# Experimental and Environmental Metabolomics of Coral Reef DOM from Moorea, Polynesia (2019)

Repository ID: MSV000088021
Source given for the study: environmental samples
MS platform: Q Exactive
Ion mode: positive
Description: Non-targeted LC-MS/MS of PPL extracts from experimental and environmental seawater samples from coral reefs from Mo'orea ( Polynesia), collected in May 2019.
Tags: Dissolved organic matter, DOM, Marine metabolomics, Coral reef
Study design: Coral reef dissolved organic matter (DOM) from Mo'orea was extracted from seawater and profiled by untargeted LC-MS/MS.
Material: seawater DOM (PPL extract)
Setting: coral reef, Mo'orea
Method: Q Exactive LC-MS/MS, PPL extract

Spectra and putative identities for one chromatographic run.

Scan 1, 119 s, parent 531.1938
84.0447 85 C4H6NO+
102.0552 33 C4H8NO2+
122.0602 27 C7H8NO+
130.0501 87 C5H8NO3+
144.0658 100 C6H10NO3+
147.0767 25 C5H11N2O3+
150.0552 64 C8H8NO2+
168.0658 92 C8H10NO3+
182.0816 61 C9H12NO3+
195.0768 28 C9H11N2O3+
196.0607 52 C9H10NO4+
213.0874 48 C9H13N2O4+
227.1031 29 C10H15N2O4+
241.0824 55 C10H13N2O5+
255.0981 38 C11H15N2O5+
259.0929 45 C10H15N2O6+
273.1087 27 C11H17N2O6+
485.1884 31 C20H29N4O10+ (loss of CH2O2)
What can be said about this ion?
Likely formula C21H30N4O12 ([M+H]+, ion C21H31N4O12+). Confidence 0.91.

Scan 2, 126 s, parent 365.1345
130.0653 15 C9H8N+
144.0811 12 C10H10N+
146.0600 9 C9H8NO+
157.0765 7 C10H9N2+
159.0920 10 C10H11N2+
170.0598 8 C11H8NO+
172.0757 16 C11H10NO+
188.0707 18 C11H10NO2+
203.0825 15 C11H11N2O2+
245.0927 30 C13H13N2O3+
274.1072 12 C15H16NO4+ (loss of C2H5NO3)
301.1171 8
319.1288 14 C16H19N2O5+ (loss of CH2O2)
329.1122 11
347.1241 29 C17H19N2O6+ (loss of H2O)
347.1618 13
348.1139 11
365.1350 100 C17H21N2O7+ precursor
Best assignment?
Likely formula C17H20N2O7 ([M+H]+, ion C17H21N2O7+). Confidence 0.91.

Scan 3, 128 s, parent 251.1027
88.0395 23 C3H6NO2+
91.0543 1
95.0492 2
121.0649 1
146.0602 100 C9H8NO+
153.1389 2
173.0711 2
188.0708 2
205.1008 2
206.1180 2
215.0839 2
215.1203 2
216.0657 2
223.1448 1
233.0925 8 C12H13N2O3+ (loss of H2O)
233.1291 9
234.1123 2
251.1034 26 C12H15N2O4+ precursor
What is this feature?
Likely formula C12H14N2O4 ([M+H]+, ion C12H15N2O4+). Confidence 0.79.
Possible structures for C12H14N2O4 [M+H]+ (probability): COC(=O)C(N)CC1(O)C(=O)Nc2ccccc21 (in silico) 10%; other 90%

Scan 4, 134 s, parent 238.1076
88.0395 29 C3H6NO2+
89.0599 6 C4H9O2+
111.0443 3
119.0731 4
120.0810 5 C8H10N+
133.0860 4
143.0340 6 C6H7O4+ (loss of C6H9N)
146.0966 49 C10H12N+ (loss of C2H4O4)
157.0497 7 C7H9O4+ (loss of C5H7N)
164.1075 3
192.1021 100 C11H14NO2+ (loss of CH2O2)
195.1234 5
202.1230 5
203.0911 3
220.0621 4
220.0969 17 C12H14NO3+ (loss of H2O)
220.1325 9
238.1076 33 C12H16NO4+ precursor
What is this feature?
Likely formula C12H15NO4 ([M+H]+, ion C12H16NO4+). Class: Carboxylic acids and derivatives. Confidence 0.94.
Possible structures for C12H15NO4 [M+H]+ (probability): 1-carboxyethylphenylalanine, CC(NC(Cc1ccccc1)C(=O)O)C(=O)O 30%; other 70%

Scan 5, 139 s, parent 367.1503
144.0812 10 C10H10N+
156.0810 9 C11H10N+
202.0871 10 C12H12NO2+
229.0973 13 C13H13N2O2+
230.0814 22 C13H12NO3+
247.1096 10
289.1180 8 C15H17N2O4+ (loss of C2H6O3)
303.0952 8
303.1310 13 C13H21NO7+•
304.1200 9
321.1129 12
321.1420 14
331.1269 19
332.1166 15
349.1020 29
349.1401 47 C17H21N2O6+ (loss of H2O)
350.1284 32
367.1512 100 C17H23N2O7+ precursor
What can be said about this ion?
Likely formula C17H22N2O7 ([M+H]+, ion C17H23N2O7+). Confidence 0.94.

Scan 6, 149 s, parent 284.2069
87.0442 11 C4H7O2+
89.0599 72 C4H9O2+
99.0441 7 C5H7O2+
103.0391 34 C4H7O3+
103.0754 13 C5H11O2+
133.0861 57 C6H13O3+
147.0656 6 C6H11O4+
151.0967 6 C6H15O4+
177.1125 9
220.0967 6
221.1017 16
238.1069 8
239.1494 100 C10H23O6+ (loss of C2H7N)
248.0915 6
266.1033 15
266.1410 8
266.1762 11
267.1347 8
Annotation?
Likely formula C12H26O6 ([M+NH4]+, ion C12H30NO6+). Confidence 0.90.

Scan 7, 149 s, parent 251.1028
88.0395 22 C3H6NO2+
146.0602 100 C9H8NO+
153.1388 1
188.0709 1
206.1179 3
215.0821 4 C12H11N2O2+ (loss of 2 H2O)
216.0657 1
233.0925 3
233.1288 4
234.1129 1
251.1033 8 C12H15N2O4+ precursor
Best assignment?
Likely formula C12H14N2O4 ([M+H]+, ion C12H15N2O4+). Confidence 0.80.
Possible structures for C12H14N2O4 [M+H]+ (probability): COC(=O)C(N)CC1(O)C(=O)Nc2ccccc21 (in silico) 10%; other 90%

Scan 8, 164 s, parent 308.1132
102.0551 48 C4H8NO2+
114.0915 10 C6H12NO+
142.0865 18 C7H12NO2+
149.0235 17 C8H5O3+
237.1125 4 C13H17O4+ (loss of C2HNO2)
244.0963 3 C14H14NO3+ (loss of CH2O2 + H2O)
246.1129 4 C14H16NO3+ (loss of CH2O3)
255.0855 3
255.1230 6
262.1071 25 C14H16NO4+ (loss of CH2O2)
263.1392 3
272.1290 3
280.1183 28 C14H18NO5+ (loss of CO)
290.1044 9
290.1416 10
290.1765 5
291.1335 19
308.1138 100 C15H18NO6+ precursor
What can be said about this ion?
Composition C15H18NO6+; not identified further. Confidence 0.99.

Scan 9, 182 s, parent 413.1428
102.0552 2 C4H8NO2+
120.0657 18 C4H10NO3+
130.1595 2
136.0620 100 C5H6N5+
162.0413 84 C6H4N5O+
268.1053 1
281.0998 77 C10H13N6O4+
331.1186 2
332.1170 2
349.1351 1
350.1277 2
360.1124 2
377.1254 3
378.1197 4
378.1599 1
395.1433 2
396.1293 4
413.1427 2 C15H21N6O8+ precursor
What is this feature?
Level 3: C15H20N6O8 | [M+H]+ | N6-Threonylcarbamoyladenosine or isomer | CC(O)C(NC(=O)Nc1ncnc2c1ncn2C1OC(CO)C(O)C1O)C(=O)O

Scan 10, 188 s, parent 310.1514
87.0443 2
97.0286 2
101.0599 5 C5H9O2+
115.0392 2
129.0549 1
147.0656 1
164.0934 100 C7H10N5+
246.1127 2
274.1088 1
291.9833 1
292.1191 3
292.1595 1
293.1132 2
293.1494 2
310.1527 21 C13H20N5O4+ precursor
Annotation?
Composition C13H20N5O4+; not identified further. Confidence 0.99.

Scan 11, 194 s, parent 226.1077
81.0702 5 C6H9+
84.0809 7 C5H10N+
98.0601 4 C5H8NO+
99.0680 13
109.0649 6 C7H9O+
126.0917 4
127.0867 4
137.0600 69 C8H9O2+ (loss of C3H7NO2)
153.1386 3
162.0911 3
165.0550 4 C9H9O3+ (loss of C2H7NO)
166.0859 4 C9H12NO2+ (loss of C2H4O2)
180.1017 11 C10H14NO2+ (loss of CH2O2)
190.0861 4 C11H12NO2+ (loss of 2 H2O)
208.0971 89 C11H14NO3+ (loss of H2O)
208.1341 4
209.0810 12 C11H13O4+ (loss of NH3)
226.1077 100 C11H16NO4+ precursor
Identity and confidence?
Likely formula C11H15NO4 ([M+H]+, ion C11H16NO4+). Confidence 0.88.

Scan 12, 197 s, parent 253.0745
75.0444 23 C3H7O2+
83.0130 3
85.0286 2
105.0700 1
109.0649 1
115.0391 100 C5H7O3+
129.0548 16 C6H9O3+
147.0807 1
161.0961 1
189.0762 6 C8H13O5+ (loss of CH4OS)
235.1445 1
Best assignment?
Formula only (level 4): C9H16O6S, [M+H]+.

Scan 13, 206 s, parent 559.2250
84.0446 38 C4H6NO+
122.0603 24 C7H8NO+
144.0658 100 C6H10NO3+
150.0552 45 C8H8NO2+
161.0924 12 C6H13N2O3+
168.0657 14 C8H10NO3+
182.0814 73 C9H12NO3+
195.0768 10 C9H11N2O3+
196.0608 7 C9H10NO4+
209.0928 7 C10H13N2O3+
210.0766 29 C10H12NO4+
227.1031 26 C10H15N2O4+
255.0980 35 C11H15N2O5+
269.1137 16 C12H17N2O5+
273.1087 12 C11H17N2O6+
467.1765 8 C20H27N4O9+ (loss of C3H8O3)
499.2047 18 C21H31N4O10+ (loss of C2H4O2)
527.1993 8 C22H31N4O11+ (loss of CH4O)
What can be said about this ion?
Likely formula C23H34N4O12 ([M+H]+, ion C23H35N4O12+). Confidence 0.90.

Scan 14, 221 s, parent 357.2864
96.0809 10 C6H10N+
113.1074 4 C6H13N2+
114.0915 9 C6H12NO+
209.1651 28 C12H21N2O+
226.1918 4
227.1758 14 C12H23N2O2+
322.1324 2
322.2495 74 C18H32N3O2+ (loss of H2O + NH3)
340.1434 2
340.2601 100 C18H34N3O3+ (loss of NH3)
Which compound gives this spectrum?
Composition C18H37N4O3+; not identified further. Confidence 0.93.
Possible structures (probability): O=C1CCCCCNC(=O)CCCCCNC(=O)CCCCCN1 as [M+NH4]+ 22%; NCCCCCC(=O)NCCCCCC(=O)NCCCCCC(N)=O as [M+H]+ (in silico) 5%; other 73%

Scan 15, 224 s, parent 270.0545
76.0397 8 C2H6NO2+
80.0498 10 C5H6N+
96.0445 11 C5H6NO+
101.0170 12 C3H5N2S+
108.0446 19 C6H6NO+
110.0603 31 C6H8NO+
113.0169 11 C4H5N2S+
114.0552 10 C5H8NO2+
136.0396 51 C7H6NO2+
140.0167 58 C6H6NOS+
142.0501 30 C6H8NO3+
167.0277 100 C7H7N2OS+
195.0226 24 C8H7N2O2S+ (loss of C2H5NO2)
211.0717 85 C9H11N2O4+ (loss of CHNS)
243.0439 18 C9H11N2O4S+ (loss of HCN)
252.1234 11
253.1051 8
270.0552 32 C10H12N3O4S+ precursor
Best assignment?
Likely formula C10H11N3O4S ([M+H]+, ion C10H12N3O4S+). Class: Carboxylic acids and derivatives. Confidence 0.72.

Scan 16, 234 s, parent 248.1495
85.0650 4 C5H9O+
86.0603 7 C4H8NO+
101.0599 4
102.0551 12 C4H8NO2+
103.0755 3
113.0599 2
118.0864 100 C5H12NO2+
130.0864 5 C6H12NO2+
131.0705 3
138.0914 3
156.1022 4
174.1128 11 C8H16NO3+ (loss of C3H6O2)
195.1020 4
198.1127 4
213.1124 5 C11H17O4+ (loss of H2O + NH3)
216.1234 24 C10H18NO4+ (loss of CH4O)
230.1178 3
230.1388 9 C11H20NO4+ (loss of H2O)
What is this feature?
Likely formula C11H21NO5 ([M+H]+, ion C11H22NO5+). Class: Carboxylic acids and derivatives. Confidence 0.99.

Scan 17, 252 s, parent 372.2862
89.0599 14
96.0809 6 C6H10N+
114.0916 40 C6H12NO+
117.0548 29 C5H9O3+
129.0912 6 C7H13O2+
133.0861 10
146.1178 14 C7H16NO2+
227.1758 11 C12H23N2O2+
242.1755 44 C13H24NO3+
259.2021 29 C13H27N2O3+
273.1126 6
291.1233 9
309.1341 6
319.1182 10
337.1290 16
355.1396 8
355.2619 14
372.2865 100 C19H38N3O4+ precursor
What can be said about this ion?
Likely formula C19H37N3O4 ([M+H]+, ion C19H38N3O4+). Confidence 0.99.
Possible structures for C19H37N3O4 [M+H]+ (probability): COC(=O)CCCCCNC(=O)CCCCCNC(=O)CCCCCN (in silico) 16%; other 84%

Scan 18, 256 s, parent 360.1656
201.0915 20 C13H13O2+
205.0864 20
215.1073 20 C14H15O2+
219.1020 31 C13H15O3+
233.1178 31 C14H17O3+
247.0971 24 C14H15O4+
251.1281 19 C14H19O4+
261.1128 49 C15H17O4+ (loss of CH9NO4)
265.1076 27 C14H17O5+ (loss of C2H9NO3)
279.1234 66 C15H19O5+ (loss of CH7NO3)
289.1077 29 C16H17O5+ (loss of H9NO3)
297.0977 20 C14H17O7+ (loss of C2H9NO)
297.1338 43 C15H21O6+ (loss of CH5NO2)
307.1183 74 C16H19O6+ (loss of 2 H2O + NH3)
307.1544 25
325.0921 25
325.1290 100 C16H21O7+ (loss of H2O + NH3)
343.1392 36 C16H23O8+ (loss of NH3)
What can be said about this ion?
Likely formula C16H22O8 ([M+NH4]+, ion C16H26NO8+). Confidence 0.99.

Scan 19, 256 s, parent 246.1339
91.0542 1
109.1013 1
119.0857 3
137.0599 2
147.0806 41 C10H11O+ (loss of CH9NO4)
165.0912 100 C10H13O2+ (loss of CH7NO3)
169.0861 2
175.0755 4
183.1018 2
193.0861 32 C11H13O3+ (loss of 2 H2O + NH3)
211.0967 51 C11H15O4+ (loss of H2O + NH3)
229.1077 2
Annotation?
Likely formula C11H16O5 ([M+NH4]+, ion C11H20NO5+). Confidence 0.98.

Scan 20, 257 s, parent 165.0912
79.0545 2
81.0701 2
91.0544 11 C7H7+ (loss of C3H6O2)
93.0700 2
95.0856 2
105.0701 2
109.0649 2
109.1013 3
117.0700 3
119.0857 35 C9H11+ (loss of CH2O2)
121.1012 1
123.0806 3
124.0759 2
137.0599 5 C8H9O2+ (loss of C2H4)
137.0963 4 C9H13O+ (loss of CO)
147.0806 100 C10H11O+ (loss of H2O)
152.0708 2
165.0911 31 C10H13O2+ precursor
Which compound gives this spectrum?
Composition C10H13O2+; not identified further. Confidence 1.00.
